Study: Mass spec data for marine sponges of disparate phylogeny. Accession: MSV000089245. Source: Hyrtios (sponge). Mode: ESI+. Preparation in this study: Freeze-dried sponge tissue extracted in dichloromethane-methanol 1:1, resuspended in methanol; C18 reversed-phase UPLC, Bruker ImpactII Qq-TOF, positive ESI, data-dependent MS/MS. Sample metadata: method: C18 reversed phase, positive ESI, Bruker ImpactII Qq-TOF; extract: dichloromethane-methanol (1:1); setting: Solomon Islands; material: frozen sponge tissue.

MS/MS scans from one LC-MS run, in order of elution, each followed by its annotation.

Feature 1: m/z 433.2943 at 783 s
383.2578 999 C25H35O3+ (loss of CH6O2)
365.2470 799 C25H33O2+ (loss of CH8O3)
384.2608 265
227.1064 188 C15H15O2+
366.2506 187
397.2736 185 C26H37O3+ (loss of 2 H2O)
241.1220 164
95.0852 160 C7H11+
109.1004 155 C8H13+
433.2939 151 C26H41O5+ (precursor)
123.1164 121 C9H15+
199.1108 102 C14H15O+
137.1315 98 C10H17+
213.1264 91 C15H17O+
ID: Ion C26H41O5+, likely [M+H]+ of C26H40O5; structure open. Estimated probability 0.91.

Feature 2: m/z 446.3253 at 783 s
396.2893 999 C26H38NO2+ (loss of CH6O2)
446.3261 658 C27H44NO4+ (precursor)
397.2929 268
364.2628 164 C25H34NO+ (loss of C2H10O3)
383.2572 151 C25H35O3+ (loss of C2H9NO)
95.0850 88 C7H11+
109.1008 85 C8H13+
258.1483 81 C16H20NO2+
257.2270 79 C19H29+
191.1787 77
230.2024 75
226.1218 72 C15H16NO+
123.1164 70 C9H15+
121.1004 68 C9H13+
ID: Composition C27H44NO4+; not identified further. Class: Steroids and steroid derivatives. Estimated probability 1.00.

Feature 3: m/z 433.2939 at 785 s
383.2576 999 C25H35O3+ (loss of CH6O2)
365.2464 702 C25H33O2+ (loss of CH8O3)
384.2612 212
366.2498 173
397.2740 166 C26H37O3+ (loss of 2 H2O)
241.1217 141
123.1157 140 C9H15+
433.2945 133 C26H41O5+ (precursor)
95.0849 130 C7H11+
227.1061 125 C15H15O2+
109.1002 105 C8H13+
382.2730 102
199.1111 80 C14H15O+
119.0853 74 C9H11+
ID: Ion C26H41O5+, likely [M+H]+ of C26H40O5; structure open. Estimated probability 0.91.
